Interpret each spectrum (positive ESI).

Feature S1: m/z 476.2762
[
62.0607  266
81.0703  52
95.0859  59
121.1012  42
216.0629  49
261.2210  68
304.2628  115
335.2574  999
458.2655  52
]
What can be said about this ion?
Lipid: LPE 18:3 (C23H42NO7P, [M+H]+). Retention time: 7.6 min.
Fragment ions: 458.2655 C23H41NO6P+ (loss of H2O); 335.2574 C21H35O3+; 304.2628 C20H34NO+; 261.2210 C18H29O+; 216.0629 C5H15NO6P+; 121.1012 C9H13+; 95.0859 C7H11+; 81.0703 C6H9+; 62.0607 C2H8NO+

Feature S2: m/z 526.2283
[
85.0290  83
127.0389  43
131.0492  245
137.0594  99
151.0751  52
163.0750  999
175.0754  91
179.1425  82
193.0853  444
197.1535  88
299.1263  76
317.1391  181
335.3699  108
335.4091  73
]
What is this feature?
Ion C25H36NO11+, likely [M+NH4]+ of C25H32O11; structure open. Retention time: 4.7 min.
Fragment ions: 317.1391 C18H21O5+; 197.1535 C12H21O2+; 193.0853 C11H13O3+; 179.1425 C12H19O+; 175.0754 C11H11O2+; 163.0750 C10H11O2+; 151.0751 C9H11O2+; 137.0594 C8H9O2+; 131.0492 C9H7O+; 127.0389 C6H7O3+; 85.0290 C4H5O2+
Candidates for C25H32O11 [M+NH4]+, with the chance of each: 4,7'-Epoxy-3'-methoxy-4',5,9,9'-lignanetetrol 9'-glucoside, COc1cc(C2Oc3c(O)cc(CCCO)cc3C2COC2OC(CO)C(O)C(O)C2O)ccc1O, p=0.06; COc1cc(C2Oc3cc(CCCO)ccc3OC2COC2OC(CO)C(O)C(O)C2O)ccc1O (in silico), p=0.04; something else, p=0.90

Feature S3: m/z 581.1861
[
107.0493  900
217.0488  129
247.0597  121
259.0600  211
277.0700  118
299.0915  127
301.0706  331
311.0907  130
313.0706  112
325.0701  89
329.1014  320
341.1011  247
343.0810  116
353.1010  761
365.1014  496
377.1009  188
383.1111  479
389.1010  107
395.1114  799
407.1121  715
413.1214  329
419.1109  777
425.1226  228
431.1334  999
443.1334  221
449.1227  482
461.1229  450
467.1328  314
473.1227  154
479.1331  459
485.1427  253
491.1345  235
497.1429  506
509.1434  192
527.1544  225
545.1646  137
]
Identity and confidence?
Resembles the [M+H-H2O]+ spectrum of 1-[2,4,6-Trihydroxy-3,5-bis(beta-D-glucopyranosyl)phenyl]-3-phenyl-1-propanone (O=C(CCc1ccccc1)c1c(O)c(C2OC(CO)C(O)C(O)C2O)c(O)c(C2OC(CO)C(O)C(O)C2O)c1O, m/z 565.1916); the precursor differs by +O. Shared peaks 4, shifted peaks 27. Ion formula C27H33O14+. Suggests an extra oxygen (hydroxylated or oxidized form). Treat the relationship as a lead only. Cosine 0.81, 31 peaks. Retention time: 4.4 min.
Fragment ions: 545.1646 C27H29O12+ (loss of 2 H2O); 527.1544 C27H27O11+ (loss of 3 H2O); 509.1434 C27H25O10+ (loss of H8O4); 497.1429 C26H25O10+ (loss of CH8O4); 491.1345 C27H23O9+ (loss of H10O5); 485.1427 C25H25O10+ (loss of C2H8O4); 479.1331 C26H23O9+; 467.1328 C25H23O9+; 449.1227 C25H21O8+; 443.1334 C23H23O9+; 431.1334 C22H23O9+; 419.1109 C24H19O7+; 383.1111 C21H19O7+; 353.1010 C20H17O6+; 341.1011 C19H17O6+; 329.1014 C18H17O6+; 311.0907 C18H15O5+; 299.0915 C17H15O5+; 247.0597 C13H11O5+; 107.0493 C7H7O+

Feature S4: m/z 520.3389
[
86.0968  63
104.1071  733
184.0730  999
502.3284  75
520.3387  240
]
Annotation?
Level 3: LPC 18:2 | C26H50NO7P | [M+H]+. Retention time: 7.9 min.
Fragment ions: 520.3387 C26H51NO7P+ precursor; 502.3284 C26H49NO6P+ (loss of H2O); 184.0730 C5H15NO4P+; 104.1071 C5H14NO+; 86.0968 C5H12N+

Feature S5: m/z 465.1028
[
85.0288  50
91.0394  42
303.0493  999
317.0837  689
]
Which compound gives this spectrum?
The ion is C21H21O12+. Retention time: 4.5 min.
Fragment ions: 303.0493 C15H11O7+; 91.0394 C3H7O3+; 85.0288 C4H5O2+

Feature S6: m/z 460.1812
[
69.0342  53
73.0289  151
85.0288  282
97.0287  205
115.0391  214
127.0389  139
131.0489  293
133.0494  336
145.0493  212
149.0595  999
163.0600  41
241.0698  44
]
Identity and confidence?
Ion C20H30NO11+, likely [M+NH4]+ of C20H26O11; structure open. Retention time: 4.5 min.
Fragment ions: 241.0698 C11H13O6+; 163.0600 C6H11O5+; 149.0595 C9H9O2+; 145.0493 C6H9O4+; 133.0494 C5H9O4+; 131.0489 C9H7O+; 127.0389 C6H7O3+; 115.0391 C5H7O3+; 97.0287 C5H5O2+; 85.0288 C4H5O2+; 73.0289 C3H5O2+; 69.0342 C4H5O+
Candidates for C20H26O11 [M+NH4]+, with the chance of each: O=C(C=Cc1ccccc1)OC1OC(COC2OCC(O)C(O)C2O)C(O)C(O)C1O, p=0.49; 1-O-E-Cinnamoyl-(6-arabinosylglucose), O=C(C=Cc1ccccc1)OC1OC(COC2OC(CO)C(O)C2O)C(O)C(O)C1O, p=0.05; something else, p=0.46

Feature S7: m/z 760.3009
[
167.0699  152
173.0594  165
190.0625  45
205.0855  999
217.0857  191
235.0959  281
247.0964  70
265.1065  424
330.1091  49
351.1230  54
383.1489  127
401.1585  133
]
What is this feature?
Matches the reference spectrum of Eleutheroside E. Formula C34H46O18, ion [M+NH4]+, structure COc1cc(C2OCC3C(c4cc(OC)c(OC5OC(CO)C(O)C(O)C5O)c(OC)c4)OCC23)cc(OC)c1OC1OC(CO)C(O)C(O)C1O. Regioisomers cannot be ruled out by MS2. Retention time: 4.0 min.
Fragment ions: 401.1585 C22H25O7+; 383.1489 C22H23O6+; 351.1230 C21H19O5+; 265.1065 C14H17O5+; 247.0964 C14H15O4+; 235.0959 C13H15O4+; 217.0857 C13H13O3+; 205.0855 C12H13O3+; 173.0594 C11H9O2+; 167.0699 C9H11O3+

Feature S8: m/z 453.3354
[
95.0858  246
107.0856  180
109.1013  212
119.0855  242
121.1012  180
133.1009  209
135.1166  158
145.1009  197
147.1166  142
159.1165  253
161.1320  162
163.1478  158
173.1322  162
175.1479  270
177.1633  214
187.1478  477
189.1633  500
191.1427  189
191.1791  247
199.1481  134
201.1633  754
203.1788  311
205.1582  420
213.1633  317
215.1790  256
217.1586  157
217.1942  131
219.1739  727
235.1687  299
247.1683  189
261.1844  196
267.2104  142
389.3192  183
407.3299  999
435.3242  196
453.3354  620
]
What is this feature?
The ion is C30H45O3+. Class: Prenol lipids. Retention time: 7.4 min.
Fragment ions: 453.3354 C30H45O3+ precursor; 435.3242 C30H43O2+ (loss of H2O); 407.3299 C29H43O+ (loss of CH2O2); 389.3192 C29H41+ (loss of CH2O2 + H2O); 267.2104 C20H27+; 261.1844 C17H25O2+; 247.1683 C16H23O2+; 235.1687 C15H23O2+; 219.1739 C15H23O+; 217.1942 C16H25+; 217.1586 C15H21O+; 215.1790 C16H23+; 213.1633 C16H21+; 205.1582 C14H21O+; 203.1788 C15H23+; 201.1633 C15H21+; 199.1481 C15H19+; 191.1791 C14H23+; 191.1427 C13H19O+; 189.1633 C14H21+; 187.1478 C14H19+; 177.1633 C13H21+; 175.1479 C13H19+; 173.1322 C13H17+; 163.1478 C12H19+; 161.1320 C12H17+; 159.1165 C12H15+; 147.1166 C11H15+; 145.1009 C11H13+; 135.1166 C10H15+; 133.1009 C10H13+; 121.1012 C9H13+; 119.0855 C9H11+; 109.1013 C8H13+; 107.0856 C8H11+; 95.0858 C7H11+

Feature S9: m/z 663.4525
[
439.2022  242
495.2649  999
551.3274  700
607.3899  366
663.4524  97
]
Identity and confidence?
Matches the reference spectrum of Tris(2,4-di-tert-butylphenyl)phosphate. Formula C42H63O4P, ion [M+H]+, structure c1(C(C)(C)C)ccc(OP(=O)(Oc2ccc(C(C)(C)C)cc2C(C)(C)C)Oc2ccc(C(C)(C)C)cc2C(C)(C)C)c(C(C)(C)C)c1. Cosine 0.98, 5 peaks. Retention time: 8.0 min.
Fragment ions: 663.4524 C42H64O4P+ precursor; 607.3899 C38H56O4P+ (loss of C4H8); 551.3274 C34H48O4P+; 495.2649 C30H40O4P+; 439.2022 C26H32O4P+

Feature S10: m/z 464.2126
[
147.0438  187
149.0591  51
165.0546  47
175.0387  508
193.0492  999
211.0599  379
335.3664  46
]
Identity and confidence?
Ion C20H34NO11+, likely [M+NH4]+ of C20H30O11; structure open. Class: Prenol lipids. Retention time: 4.6 min.
Fragment ions: 211.0599 C10H11O5+; 193.0492 C10H9O4+; 175.0387 C10H7O3+; 165.0546 C9H9O3+; 149.0591 C9H9O2+; 147.0438 C9H7O2+
Candidates for C20H30O11 [M+NH4]+, with the chance of each: CCCCOC1C=C(CO)C2C(OC3OC(CO)C(O)C(O)C3O)OC=C(C(=O)O)C12, p=0.41; CCCCOC(=O)C1=COC(OC2OC(CO)C(O)C(O)C2O)C2C1C=CC2(O)CO (in silico), p=0.05; something else, p=0.54

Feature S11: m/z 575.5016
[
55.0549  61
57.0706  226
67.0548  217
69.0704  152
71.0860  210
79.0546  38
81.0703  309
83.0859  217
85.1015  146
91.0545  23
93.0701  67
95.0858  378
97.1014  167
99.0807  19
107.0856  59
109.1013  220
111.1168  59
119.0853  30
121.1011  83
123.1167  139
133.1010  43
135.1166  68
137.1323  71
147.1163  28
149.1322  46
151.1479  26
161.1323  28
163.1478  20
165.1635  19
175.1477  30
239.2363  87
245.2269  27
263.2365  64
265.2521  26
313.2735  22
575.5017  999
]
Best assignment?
Ion C37H67O4+, likely [M+H-H2O]+ of C37H68O5; structure open. Class: Glycerolipids. Retention time: 7.5 min.
Fragment ions: 575.5017 C37H67O4+ precursor; 313.2735 C19H37O3+; 265.2521 C18H33O+; 263.2365 C18H31O+; 245.2269 C18H29+; 239.2363 C16H31O+; 175.1477 C13H19+; 165.1635 C12H21+; 163.1478 C12H19+; 161.1323 C12H17+; 151.1479 C11H19+; 149.1322 C11H17+; 147.1163 C11H15+; 137.1323 C10H17+; 135.1166 C10H15+; 133.1010 C10H13+; 123.1167 C9H15+; 121.1011 C9H13+; 119.0853 C9H11+; 111.1168 C8H15+; 109.1013 C8H13+; 107.0856 C8H11+; 99.0807 C6H11O+; 97.1014 C7H13+; 95.0858 C7H11+; 93.0701 C7H9+; 91.0545 C7H7+; 85.1015 C6H13+; 83.0859 C6H11+; 81.0703 C6H9+; 79.0546 C6H7+; 71.0860 C5H11+; 69.0704 C5H9+; 67.0548 C5H7+; 57.0706 C4H9+; 55.0549 C4H7+

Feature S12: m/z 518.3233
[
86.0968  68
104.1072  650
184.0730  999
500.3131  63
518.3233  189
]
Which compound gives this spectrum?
LPC 18:3, C26H48NO7P, [M+H]+; lysophosphatidylcholine by its class-specific fragments. Retention time: 7.6 min.
Fragment ions: 518.3233 C26H49NO7P+ precursor; 500.3131 C26H47NO6P+ (loss of H2O); 184.0730 C5H15NO4P+; 104.1072 C5H14NO+; 86.0968 C5H12N+

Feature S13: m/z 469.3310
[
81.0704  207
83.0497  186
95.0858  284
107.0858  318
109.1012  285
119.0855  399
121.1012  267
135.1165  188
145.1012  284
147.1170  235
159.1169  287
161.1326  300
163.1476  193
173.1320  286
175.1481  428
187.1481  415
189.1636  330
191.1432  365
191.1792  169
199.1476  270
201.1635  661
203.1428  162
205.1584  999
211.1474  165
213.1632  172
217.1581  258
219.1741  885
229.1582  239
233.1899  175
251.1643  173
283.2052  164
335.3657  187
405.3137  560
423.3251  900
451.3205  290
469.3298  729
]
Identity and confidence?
Level 3: related to the [M+H]+ ion of a known compound, C=C(C)C1CCC2(C(=O)O)CCC3(C)C(CCC4C5(C)CCC(=O)C(C)(C)C5C(O)CC43C)C12, with -H2 (-2.0157 Da). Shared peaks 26, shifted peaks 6. Likely C30H44O4, observed as [M+H]+. The scaffold is a hypothesis. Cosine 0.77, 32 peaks. Retention time: 4.5 min.
Fragment ions: 469.3298 C30H45O4+ precursor; 451.3205 C30H43O3+ (loss of H2O); 405.3137 C29H41O+ (loss of CH2O2 + H2O); 229.1582 C16H21O+; 219.1741 C15H23O+; 217.1581 C15H21O+; 213.1632 C16H21+; 211.1474 C16H19+; 205.1584 C14H21O+; 203.1428 C14H19O+; 201.1635 C15H21+; 199.1476 C15H19+; 191.1432 C13H19O+; 189.1636 C14H21+; 187.1481 C14H19+; 175.1481 C13H19+; 173.1320 C13H17+; 163.1476 C12H19+; 161.1326 C12H17+; 159.1169 C12H15+; 147.1170 C11H15+; 145.1012 C11H13+; 135.1165 C10H15+; 121.1012 C9H13+; 119.0855 C9H11+; 109.1012 C8H13+; 107.0858 C8H11+; 95.0858 C7H11+; 81.0704 C6H9+

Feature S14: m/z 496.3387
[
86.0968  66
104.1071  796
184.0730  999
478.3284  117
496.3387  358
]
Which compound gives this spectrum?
lysophosphatidylcholine; LPC 16:0; C24H50NO7P; [M+H]+. Retention time: 8.4 min.
Fragment ions: 496.3387 C24H51NO7P+ precursor; 478.3284 C24H49NO6P+ (loss of H2O); 184.0730 C5H15NO4P+; 104.1071 C5H14NO+; 86.0968 C5H12N+

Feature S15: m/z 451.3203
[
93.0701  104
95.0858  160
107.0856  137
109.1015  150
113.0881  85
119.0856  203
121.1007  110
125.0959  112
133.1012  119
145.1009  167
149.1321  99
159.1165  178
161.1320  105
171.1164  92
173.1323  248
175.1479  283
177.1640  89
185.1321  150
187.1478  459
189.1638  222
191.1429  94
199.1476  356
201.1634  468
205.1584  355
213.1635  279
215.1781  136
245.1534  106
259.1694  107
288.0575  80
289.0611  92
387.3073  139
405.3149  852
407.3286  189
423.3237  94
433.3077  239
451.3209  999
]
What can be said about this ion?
The ion is C30H43O3+. Class: Prenol lipids. Retention time: 5.0 min.
Fragment ions: 451.3209 C30H43O3+ precursor; 405.3149 C29H41O+ (loss of CH2O2); 259.1694 C17H23O2+; 245.1534 C16H21O2+; 213.1635 C16H21+; 205.1584 C14H21O+; 201.1634 C15H21+; 199.1476 C15H19+; 191.1429 C13H19O+; 189.1638 C14H21+; 187.1478 C14H19+; 185.1321 C14H17+; 177.1640 C13H21+; 175.1479 C13H19+; 173.1323 C13H17+; 171.1164 C13H15+; 161.1320 C12H17+; 159.1165 C12H15+; 149.1321 C11H17+; 145.1009 C11H13+; 133.1012 C10H13+; 125.0959 C8H13O+; 121.1007 C9H13+; 119.0856 C9H11+; 109.1015 C8H13+; 107.0856 C8H11+; 95.0858 C7H11+; 93.0701 C7H9+

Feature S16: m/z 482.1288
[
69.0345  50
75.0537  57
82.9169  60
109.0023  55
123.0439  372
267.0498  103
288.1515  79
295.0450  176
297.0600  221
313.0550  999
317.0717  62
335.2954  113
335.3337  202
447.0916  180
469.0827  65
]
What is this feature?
Ion C21H24NO12+, likely [M+NH4]+ of C21H20O12; structure open. Class: Flavonoids. Retention time: 3.1 min.
Fragment ions: 447.0916 C21H19O11+ (loss of H2O + NH3); 317.0717 C9H17O12+; 313.0550 C13H13O9+; 297.0600 C13H13O8+; 295.0450 C13H11O8+; 267.0498 C12H11O7+; 123.0439 C7H7O2+; 69.0345 C4H5O+

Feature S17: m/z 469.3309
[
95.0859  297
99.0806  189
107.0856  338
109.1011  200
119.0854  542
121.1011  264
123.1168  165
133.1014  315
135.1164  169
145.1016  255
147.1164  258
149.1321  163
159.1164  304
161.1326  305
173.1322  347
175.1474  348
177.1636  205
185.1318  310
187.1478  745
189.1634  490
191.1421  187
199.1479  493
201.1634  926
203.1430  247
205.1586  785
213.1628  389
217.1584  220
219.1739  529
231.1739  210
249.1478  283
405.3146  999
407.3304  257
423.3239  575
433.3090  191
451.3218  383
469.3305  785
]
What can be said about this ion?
Level 3: related to the [M+H]+ ion of a known compound, C=C(C)C1CCC2(C(=O)O)CCC3(C)C(CCC4C5(C)CCC(=O)C(C)(C)C5C(O)CC43C)C12, with -H2 (-2.0157 Da). (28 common, 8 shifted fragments) Likely C30H44O4, observed as [M+H]+. Most simply two fewer hydrogens (one more ring or double bond), position undetermined. The scaffold is a hypothesis. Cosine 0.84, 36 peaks. Retention time: 5.0 min.
Fragment ions: 469.3305 C30H45O4+ precursor; 451.3218 C30H43O3+ (loss of H2O); 433.3090 C30H41O2+ (loss of 2 H2O); 407.3304 C29H43O+ (loss of CH2O3); 405.3146 C29H41O+ (loss of CH2O2 + H2O); 231.1739 C16H23O+; 219.1739 C15H23O+; 217.1584 C15H21O+; 205.1586 C14H21O+; 203.1430 C14H19O+; 201.1634 C15H21+; 199.1479 C15H19+; 189.1634 C14H21+; 187.1478 C14H19+; 185.1318 C14H17+; 177.1636 C13H21+; 175.1474 C13H19+; 173.1322 C13H17+; 161.1326 C12H17+; 159.1164 C12H15+; 149.1321 C11H17+; 147.1164 C11H15+; 145.1016 C11H13+; 135.1164 C10H15+; 133.1014 C10H13+; 123.1168 C9H15+; 121.1011 C9H13+; 119.0854 C9H11+; 109.1011 C8H13+; 107.0856 C8H11+; 95.0859 C7H11+

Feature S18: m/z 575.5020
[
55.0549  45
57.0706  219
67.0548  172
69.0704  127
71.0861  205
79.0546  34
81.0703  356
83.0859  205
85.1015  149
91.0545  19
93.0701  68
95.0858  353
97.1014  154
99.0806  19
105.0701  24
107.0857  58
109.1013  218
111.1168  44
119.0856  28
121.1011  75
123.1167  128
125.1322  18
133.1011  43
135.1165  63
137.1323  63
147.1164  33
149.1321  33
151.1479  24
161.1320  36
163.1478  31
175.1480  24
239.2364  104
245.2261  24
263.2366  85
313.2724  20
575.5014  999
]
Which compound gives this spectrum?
The ion is C37H67O4+. Class: Glycerolipids. Retention time: 8.5 min.
Fragment ions: 575.5014 C37H67O4+ precursor; 313.2724 C19H37O3+; 263.2366 C18H31O+; 245.2261 C18H29+; 239.2364 C16H31O+; 175.1480 C13H19+; 163.1478 C12H19+; 161.1320 C12H17+; 151.1479 C11H19+; 149.1321 C11H17+; 147.1164 C11H15+; 137.1323 C10H17+; 135.1165 C10H15+; 133.1011 C10H13+; 125.1322 C9H17+; 123.1167 C9H15+; 121.1011 C9H13+; 119.0856 C9H11+; 111.1168 C8H15+; 109.1013 C8H13+; 107.0857 C8H11+; 105.0701 C8H9+; 99.0806 C6H11O+; 97.1014 C7H13+; 95.0858 C7H11+; 93.0701 C7H9+; 91.0545 C7H7+; 85.1015 C6H13+; 83.0859 C6H11+; 81.0703 C6H9+; 79.0546 C6H7+; 71.0861 C5H11+; 69.0704 C5H9+; 67.0548 C5H7+; 57.0706 C4H9+; 55.0549 C4H7+

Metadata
Organism: Arctostaphylos uva-ursi
Acquired on: Orbitrap Fusion
Sample: setting: botanical garden, adult live plants; material: flower
Data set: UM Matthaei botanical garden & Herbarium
